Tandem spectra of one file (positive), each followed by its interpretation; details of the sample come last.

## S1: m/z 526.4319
87.044:3 89.060:100 90.063:17 133.086:61 134.089:17 177.112:11 178.116:4 221.139:3 239.149:3 283.176:3 284.179:3 327.202:31[C14H31O8+] 328.205:32
Assignment: Likely formula C27H56O8 ([M+NH4]+, ion C27H60NO8+). Class: Organooxygen compounds. Eluted at 802 s.
Structure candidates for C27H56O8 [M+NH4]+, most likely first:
- CCCCCCCCCCCCCOCCOCCOCCOCCOCCOCCOCCO 18%
- CCCCCCCCCCCC(C)OCCOCCOCCOCCOCCOCCOCCO (in silico) 6%
- none of these 76%

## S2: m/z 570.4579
87.044:4[C4H7O2+] 89.060:100[C4H9O2+] 133.086:66[C6H13O3+] 177.112:15[C8H17O4+] 221.139:3 283.176:5[C12H27O7+] 327.202:5[C14H31O8+] 371.228:45[C16H35O9+]
Assignment: Likely formula C29H60O9 ([M+NH4]+, ion C29H64NO9+). Class: Organooxygen compounds. Eluted at 795 s.
Structure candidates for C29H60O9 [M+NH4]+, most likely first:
- CCCCCCCCCCCC(C)OCCOCCOCCOCCOCCOCCOCCOCCO 26%
- CCCCCCCCCCCCCOCCOCCOCCOCCOCCOCCOCCOCCO 14%
- CCCCCCCCCCC(CC)OCCOCCOCCOCCOCCOCCOCCOCCO (in silico) 4%
- CCCCCCC(CCCCCC)OCCOCCOCCOCCOCCOCCOCCOCCO (in silico) 3%
- none of these 53%

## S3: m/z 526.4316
87.044:3 89.060:100 90.063:16 133.086:60 134.089:16 177.112:10 178.116:4 221.138:2 239.149:3 283.175:3 284.179:3 327.201:32[C14H31O8+] 328.204:33
Assignment: Likely formula C27H56O8 ([M+NH4]+, ion C27H60NO8+). Class: Organooxygen compounds. Eluted at 812 s.
Structure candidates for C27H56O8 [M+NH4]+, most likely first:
- CCCCCCCCCCCCCOCCOCCOCCOCCOCCOCCOCCO 18%
- CCCCCCCCCCCC(C)OCCOCCOCCOCCOCCOCCOCCO (in silico) 6%
- none of these 76%

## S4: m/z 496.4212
87.044:2 89.060:100 133.086:59 177.112:13 195.123:6[C8H19O5+] 239.149:5[C10H23O6+] 283.176:69[C12H27O7+]
Assignment: Likely formula C26H54O7 ([M+NH4]+, ion C26H58NO7+). Class: Organooxygen compounds. Eluted at 802 s.
Structure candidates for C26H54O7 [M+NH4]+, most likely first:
- 3,6,9,12,15,18-Hexaoxadotriacontan-1-ol, CCCCCCCCCCCCCCOCCOCCOCCOCCOCCOCCO 30%
- CCCCCCCCCCCCC(C)OCCOCCOCCOCCOCCOCCO (in silico) 7%
- none of these 63%

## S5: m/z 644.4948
87.044:8[C4H7O2+] 89.060:100[C4H9O2+] 131.070:3[C6H11O3+] 133.086:61[C6H13O3+] 177.112:14[C8H17O4+] 221.139:4[C10H21O5+] 371.229:2[C16H35O9+] 415.254:3[C18H39O10+] 459.280:24[C20H43O11+] 644.494:2[C32H70NO11+ precursor]
Assignment: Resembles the [M+NH4]+ spectrum of Polidocanol (CCCCCCCCCCCCOCCOCCOCCOCCOCCOCCOCCOCCOCCO, m/z 600.4681); the precursor differs by +C2H4O. Ion C32H70NO11+, neutral C32H66O11. The link is tentative. Eluted at 804 s.

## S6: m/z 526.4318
87.044:3 89.060:100 133.086:66 177.112:11 221.139:3 239.149:5[C10H23O6+] 283.175:5[C12H27O7+] 327.201:56[C14H31O8+]
Assignment: Likely formula C27H56O8 ([M+NH4]+, ion C27H60NO8+). Class: Organooxygen compounds. Eluted at 794 s.
Structure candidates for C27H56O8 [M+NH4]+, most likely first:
- CCCCCCCCCCCCCOCCOCCOCCOCCOCCOCCOCCO 19%
- CCCCCCCCCCCC(C)OCCOCCOCCOCCOCCOCCOCCO (in silico) 10%
- none of these 71%

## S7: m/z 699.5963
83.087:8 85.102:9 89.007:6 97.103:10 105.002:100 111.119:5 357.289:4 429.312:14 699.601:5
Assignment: Unassigned. Eluted at 800 s.

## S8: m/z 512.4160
87.044:3 89.060:100[C4H9O2+] 133.086:65[C6H13O3+] 177.112:11[C8H17O4+] 221.138:3 239.149:4[C10H23O6+] 283.175:5[C12H27O7+] 327.201:51[C14H31O8+]
Assignment: Likely formula C26H54O8 ([M+NH4]+, ion C26H58NO8+). Class: Organooxygen compounds. Eluted at 792 s.
Structure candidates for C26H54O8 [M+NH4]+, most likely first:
- Dodecylheptaglycol, CCCCCCCCCCCCOCCOCCOCCOCCOCCOCCOCCO 30%
- CCCCCCCCCCC(C)OCCOCCOCCOCCOCCOCCOCCO (in silico) 5%
- none of these 65%

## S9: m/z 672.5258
87.044:8[C4H7O2+] 89.060:100[C4H9O2+] 131.070:3 133.086:65[C6H13O3+] 177.112:14[C8H17O4+] 221.139:4[C10H21O5+] 283.175:2 283.264:3 311.295:3 371.227:2 415.254:3 459.280:31[C20H43O11+] 672.525:3[C34H74NO11+ precursor]
Assignment: Likely formula C34H70O11 ([M+NH4]+, ion C34H74NO11+). Class: Organooxygen compounds. Eluted at 796 s.
Structure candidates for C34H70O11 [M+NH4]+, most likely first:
- CCCCCCCCCCCCCCOCCOCCOCCOCCOCCOCCOCCOCCOCCOCCO 28%
- CCCCCCCCCCCCC(C)OCCOCCOCCOCCOCCOCCOCCOCCOCCOCCO (in silico) 5%
- none of these 67%

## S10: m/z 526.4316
87.044:3 89.060:100 133.086:66 177.112:12 221.139:3 239.149:5[C10H23O6+] 283.175:5[C12H27O7+] 327.201:56[C14H31O8+]
Assignment: Likely formula C27H56O8 ([M+NH4]+, ion C27H60NO8+). Class: Organooxygen compounds. Eluted at 816 s.
Structure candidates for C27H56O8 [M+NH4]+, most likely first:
- CCCCCCCCCCCCCOCCOCCOCCOCCOCCOCCOCCO 19%
- CCCCCCCCCCCC(C)OCCOCCOCCOCCOCCOCCOCCO (in silico) 10%
- none of these 71%

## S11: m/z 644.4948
87.044:8[C4H7O2+] 89.060:100[C4H9O2+] 131.070:3[C6H11O3+] 133.086:63[C6H13O3+] 177.112:14[C8H17O4+] 221.139:3[C10H21O5+] 371.228:3[C16H35O9+] 415.254:3[C18H39O10+] 459.280:27[C20H43O11+] 644.494:3[C32H70NO11+ precursor]
Assignment: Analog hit: Polidocanol | CCCCCCCCCCCCOCCOCCOCCOCCOCCOCCOCCOCCOCCO | [M+NH4]+ | delta +44.0262 | +C2H4O. Ion C32H70NO11+, neutral C32H66O11. The formula is firmer than the structure. Eluted at 816 s.

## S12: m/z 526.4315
87.044:3 89.060:100 133.086:66 177.112:12 221.139:3 239.149:4[C10H23O6+] 283.176:5[C12H27O7+] 327.202:56[C14H31O8+]
Assignment: Likely formula C27H56O8 ([M+NH4]+, ion C27H60NO8+). Class: Organooxygen compounds. Eluted at 798 s.
Structure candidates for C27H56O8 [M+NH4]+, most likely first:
- CCCCCCCCCCCCCOCCOCCOCCOCCOCCOCCOCCO 19%
- CCCCCCCCCCCC(C)OCCOCCOCCOCCOCCOCCOCCO (in silico) 10%
- none of these 71%

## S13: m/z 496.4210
87.044:2 89.060:100 133.086:58 177.112:13 195.123:5[C8H19O5+] 239.149:5[C10H23O6+] 283.175:65[C12H27O7+]
Assignment: Likely formula C26H54O7 ([M+NH4]+, ion C26H58NO7+). Class: Organooxygen compounds. Eluted at 817 s.
Structure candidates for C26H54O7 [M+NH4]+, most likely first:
- 3,6,9,12,15,18-Hexaoxadotriacontan-1-ol, CCCCCCCCCCCCCCOCCOCCOCCOCCOCCOCCO 30%
- CCCCCCCCCCCCC(C)OCCOCCOCCOCCOCCOCCO (in silico) 7%
- none of these 63%

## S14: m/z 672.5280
87.044:8[C4H7O2+] 89.060:100[C4H9O2+] 131.070:3 133.086:65[C6H13O3+] 177.112:14[C8H17O4+] 221.138:4 283.175:2 283.264:3 311.295:3 371.228:3 415.254:3 459.279:33[C20H43O11+] 672.523:3[C34H74NO11+ precursor]
Assignment: Likely formula C34H70O11 ([M+NH4]+, ion C34H74NO11+). Class: Organooxygen compounds. Eluted at 805 s.
Structure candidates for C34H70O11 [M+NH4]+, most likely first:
- CCCCCCCCCCCCCCOCCOCCOCCOCCOCCOCCOCCOCCOCCOCCO 28%
- CCCCCCCCCCCCC(C)OCCOCCOCCOCCOCCOCCOCCOCCOCCOCCO (in silico) 5%
- none of these 67%

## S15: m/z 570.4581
87.044:5[C4H7O2+] 89.060:100[C4H9O2+] 133.086:62[C6H13O3+] 177.112:15[C8H17O4+] 221.139:3 283.176:5[C12H27O7+] 327.202:4[C14H31O8+] 371.228:43[C16H35O9+]
Assignment: Likely formula C29H60O9 ([M+NH4]+, ion C29H64NO9+). Class: Organooxygen compounds. Eluted at 810 s.
Structure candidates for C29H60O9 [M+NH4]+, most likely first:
- CCCCCCCCCCCC(C)OCCOCCOCCOCCOCCOCCOCCOCCO 26%
- CCCCCCCCCCCCCOCCOCCOCCOCCOCCOCCOCCOCCO 14%
- CCCCCCCCCCC(CC)OCCOCCOCCOCCOCCOCCOCCOCCO (in silico) 4%
- CCCCCCC(CCCCCC)OCCOCCOCCOCCOCCOCCOCCOCCO (in silico) 3%
- none of these 53%

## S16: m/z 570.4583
87.044:5[C4H7O2+] 89.060:100[C4H9O2+] 133.086:64[C6H13O3+] 177.112:14[C8H17O4+] 221.139:3 239.149:2 283.176:4 327.202:4[C14H31O8+] 371.228:43[C16H35O9+]
Assignment: Likely formula C29H60O9 ([M+NH4]+, ion C29H64NO9+). Class: Organooxygen compounds. Eluted at 803 s.
Structure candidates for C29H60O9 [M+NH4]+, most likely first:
- CCCCCCCCCCCC(C)OCCOCCOCCOCCOCCOCCOCCOCCO 26%
- CCCCCCCCCCCCCOCCOCCOCCOCCOCCOCCOCCOCCO 14%
- CCCCCCCCCCC(CC)OCCOCCOCCOCCOCCOCCOCCOCCO (in silico) 4%
- CCCCCCC(CCCCCC)OCCOCCOCCOCCOCCOCCOCCOCCO (in silico) 3%
- none of these 53%

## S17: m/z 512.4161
87.044:3 89.060:100[C4H9O2+] 133.086:63[C6H13O3+] 177.112:11[C8H17O4+] 221.139:3 239.149:4[C10H23O6+] 283.176:5[C12H27O7+] 327.201:50[C14H31O8+]
Assignment: Likely formula C26H54O8 ([M+NH4]+, ion C26H58NO8+). Class: Organooxygen compounds. Eluted at 810 s.
Structure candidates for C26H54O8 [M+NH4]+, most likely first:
- Dodecylheptaglycol, CCCCCCCCCCCCOCCOCCOCCOCCOCCOCCOCCO 30%
- CCCCCCCCCCC(C)OCCOCCOCCOCCOCCOCCOCCO (in silico) 5%
- none of these 65%

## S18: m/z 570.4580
87.044:4[C4H7O2+] 89.060:100[C4H9O2+] 90.063:16 133.086:57[C6H13O3+] 134.089:14 177.112:11[C8H17O4+] 178.116:4 221.138:2 283.175:3 327.201:3 328.205:2 371.228:22[C16H35O9+] 372.231:26
Assignment: Likely formula C29H60O9 ([M+NH4]+, ion C29H64NO9+). Class: Organooxygen compounds. Eluted at 818 s.
Structure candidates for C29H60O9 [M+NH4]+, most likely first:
- CCCCCCCCCCCC(C)OCCOCCOCCOCCOCCOCCOCCOCCO 26%
- CCCCCCCCCCCCCOCCOCCOCCOCCOCCOCCOCCOCCO 14%
- CCCCCCCCCCC(CC)OCCOCCOCCOCCOCCOCCOCCOCCO (in silico) 4%
- CCCCCCC(CCCCCC)OCCOCCOCCOCCOCCOCCOCCOCCO (in silico) 3%
- none of these 53%

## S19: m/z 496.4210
87.044:3 89.060:100 133.086:56 177.112:13 195.123:6[C8H19O5+] 239.149:5[C10H23O6+] 283.175:66[C12H27O7+]
Assignment: Likely formula C26H54O7 ([M+NH4]+, ion C26H58NO7+). Class: Organooxygen compounds. Eluted at 812 s.
Structure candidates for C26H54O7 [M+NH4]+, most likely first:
- 3,6,9,12,15,18-Hexaoxadotriacontan-1-ol, CCCCCCCCCCCCCCOCCOCCOCCOCCOCCOCCO 30%
- CCCCCCCCCCCCC(C)OCCOCCOCCOCCOCCOCCO (in silico) 7%
- none of these 63%

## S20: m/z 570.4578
87.044:5[C4H7O2+] 89.060:100[C4H9O2+] 133.086:65[C6H13O3+] 177.112:14[C8H17O4+] 221.139:3 239.149:2 283.175:4[C12H27O7+] 327.202:4[C14H31O8+] 371.228:45[C16H35O9+]
Assignment: Likely formula C29H60O9 ([M+NH4]+, ion C29H64NO9+). Class: Organooxygen compounds. Eluted at 799 s.
Structure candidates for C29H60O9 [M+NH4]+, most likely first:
- CCCCCCCCCCCC(C)OCCOCCOCCOCCOCCOCCOCCOCCO 26%
- CCCCCCCCCCCCCOCCOCCOCCOCCOCCOCCOCCOCCO 14%
- CCCCCCCCCCC(CC)OCCOCCOCCOCCOCCOCCOCCOCCO (in silico) 4%
- CCCCCCC(CCCCCC)OCCOCCOCCOCCOCCOCCOCCOCCO (in silico) 3%
- none of these 53%

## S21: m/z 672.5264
87.044:9[C4H7O2+] 89.060:100[C4H9O2+] 131.070:3 133.086:65[C6H13O3+] 177.112:14[C8H17O4+] 221.139:4 283.176:2 283.264:4[C18H35O2+] 311.295:4 371.228:3 415.254:3 459.280:30[C20H43O11+] 672.524:3[C34H74NO11+ precursor]
Assignment: Likely formula C34H70O11 ([M+NH4]+, ion C34H74NO11+). Class: Organooxygen compounds. Eluted at 800 s.
Structure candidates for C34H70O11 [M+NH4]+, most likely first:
- CCCCCCCCCCCCCCOCCOCCOCCOCCOCCOCCOCCOCCOCCOCCO 28%
- CCCCCCCCCCCCC(C)OCCOCCOCCOCCOCCOCCOCCOCCOCCOCCO (in silico) 5%
- none of these 67%

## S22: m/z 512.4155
87.044:3 89.060:100[C4H9O2+] 133.086:66[C6H13O3+] 177.112:12[C8H17O4+] 221.139:3 239.149:5[C10H23O6+] 283.176:5[C12H27O7+] 327.201:50[C14H31O8+]
Assignment: Likely formula C26H54O8 ([M+NH4]+, ion C26H58NO8+). Class: Organooxygen compounds. Eluted at 797 s.
Structure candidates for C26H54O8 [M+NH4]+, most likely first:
- Dodecylheptaglycol, CCCCCCCCCCCCOCCOCCOCCOCCOCCOCCOCCO 30%
- CCCCCCCCCCC(C)OCCOCCOCCOCCOCCOCCOCCO (in silico) 5%
- none of these 65%

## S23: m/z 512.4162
87.044:3 89.060:100[C4H9O2+] 133.086:66[C6H13O3+] 177.112:12[C8H17O4+] 221.139:3 239.149:5[C10H23O6+] 283.175:6[C12H27O7+] 327.201:51[C14H31O8+]
Assignment: Likely formula C26H54O8 ([M+NH4]+, ion C26H58NO8+). Class: Organooxygen compounds. Eluted at 803 s.
Structure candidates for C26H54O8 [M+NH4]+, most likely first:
- Dodecylheptaglycol, CCCCCCCCCCCCOCCOCCOCCOCCOCCOCCOCCO 30%
- CCCCCCCCCCC(C)OCCOCCOCCOCCOCCOCCOCCO (in silico) 5%
- none of these 65%

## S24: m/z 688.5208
87.044:10[C4H7O2+] 89.060:100[C4H9O2+] 131.070:3[C6H11O3+] 133.086:63[C6H13O3+] 175.097:2[C8H15O4+] 177.112:14[C8H17O4+] 221.139:3[C10H21O5+] 283.176:2[C12H27O7+] 459.281:2[C20H43O11+] 503.306:24[C22H47O12+] 547.472:4 688.521:3[C34H74NO12+ precursor]
Assignment: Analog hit: Polidocanol | CCCCCCCCCCCCOCCOCCOCCOCCOCCOCCOCCOCCOCCO | [M+NH4]+ | delta +88.0524 | +C4H8O2. Likely C34H70O12, observed as [M+NH4]+. The link is tentative. Eluted at 817 s.

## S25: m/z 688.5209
87.044:10[C4H7O2+] 89.060:100[C4H9O2+] 131.070:3[C6H11O3+] 133.086:62[C6H13O3+] 175.097:2[C8H15O4+] 177.112:13[C8H17O4+] 221.139:4[C10H21O5+] 283.176:2 309.192:2[C14H29O7+] 459.280:2[C20H43O11+] 503.306:22[C22H47O12+] 547.472:5 688.521:3[C34H74NO12+ precursor]
Assignment: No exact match. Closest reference: Polidocanol, CCCCCCCCCCCCOCCOCCOCCOCCOCCOCCOCCOCCOCCO ([M+NH4]+ 600.4681), shifted by +88.0524 (+C4H8O2). Likely C34H70O12, observed as [M+NH4]+. The formula is firmer than the structure. Eluted at 805 s.

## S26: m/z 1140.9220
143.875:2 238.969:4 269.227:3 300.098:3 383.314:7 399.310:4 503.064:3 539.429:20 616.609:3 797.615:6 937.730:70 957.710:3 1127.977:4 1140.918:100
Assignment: Not annotated. Eluted at 813 s.

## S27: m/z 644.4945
87.044:8[C4H7O2+] 89.060:100[C4H9O2+] 131.070:2[C6H11O3+] 133.086:63[C6H13O3+] 177.112:14[C8H17O4+] 221.139:3[C10H21O5+] 283.176:2[C12H27O7+] 371.228:2[C16H35O9+] 415.255:3[C18H39O10+] 459.280:26[C20H43O11+] 644.493:2[C32H70NO11+ precursor]
Assignment: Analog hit: Polidocanol | CCCCCCCCCCCCOCCOCCOCCOCCOCCOCCOCCOCCOCCO | [M+NH4]+ | delta +44.0262 | +C2H4O. Ion C32H70NO11+, neutral C32H66O11. The link is tentative. Eluted at 797 s.

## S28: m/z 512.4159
87.044:3 89.060:100[C4H9O2+] 133.086:65[C6H13O3+] 177.112:12[C8H17O4+] 221.139:3 239.149:4[C10H23O6+] 283.176:5[C12H27O7+] 327.202:51[C14H31O8+]
Assignment: Likely formula C26H54O8 ([M+NH4]+, ion C26H58NO8+). Class: Organooxygen compounds. Eluted at 816 s.
Structure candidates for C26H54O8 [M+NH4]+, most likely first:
- Dodecylheptaglycol, CCCCCCCCCCCCOCCOCCOCCOCCOCCOCCOCCO 30%
- CCCCCCCCCCC(C)OCCOCCOCCOCCOCCOCCOCCO (in silico) 5%
- none of these 65%

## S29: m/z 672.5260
87.044:9[C4H7O2+] 89.060:100[C4H9O2+] 131.070:3 133.086:64[C6H13O3+] 177.112:15[C8H17O4+] 221.139:3 283.176:3 371.229:3 415.254:3 459.280:30[C20H43O11+] 672.523:3[C34H74NO11+ precursor]
Assignment: Likely formula C34H70O11 ([M+NH4]+, ion C34H74NO11+). Class: Organooxygen compounds. Eluted at 812 s.
Structure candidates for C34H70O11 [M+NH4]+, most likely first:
- CCCCCCCCCCCCCCOCCOCCOCCOCCOCCOCCOCCOCCOCCOCCO 28%
- CCCCCCCCCCCCC(C)OCCOCCOCCOCCOCCOCCOCCOCCOCCOCCO (in silico) 5%
- none of these 67%

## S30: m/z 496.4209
87.044:3 89.060:100 133.086:57 177.112:13 195.123:5[C8H19O5+] 239.149:5[C10H23O6+] 283.175:63[C12H27O7+]
Assignment: Likely formula C26H54O7 ([M+NH4]+, ion C26H58NO7+). Class: Organooxygen compounds. Eluted at 798 s.
Structure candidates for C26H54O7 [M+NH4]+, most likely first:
- 3,6,9,12,15,18-Hexaoxadotriacontan-1-ol, CCCCCCCCCCCCCCOCCOCCOCCOCCOCCOCCO 30%
- CCCCCCCCCCCCC(C)OCCOCCOCCOCCOCCOCCO (in silico) 7%
- none of these 63%

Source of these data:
Organism: Escherichia coli
MS platform: Orbitrap ID-X
Preparation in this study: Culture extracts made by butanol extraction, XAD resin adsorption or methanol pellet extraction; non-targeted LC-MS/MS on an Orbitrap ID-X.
Medium: M9
Method: Orbitrap ID-X LC-MS/MS
Extract: methanol pellet extraction
Title: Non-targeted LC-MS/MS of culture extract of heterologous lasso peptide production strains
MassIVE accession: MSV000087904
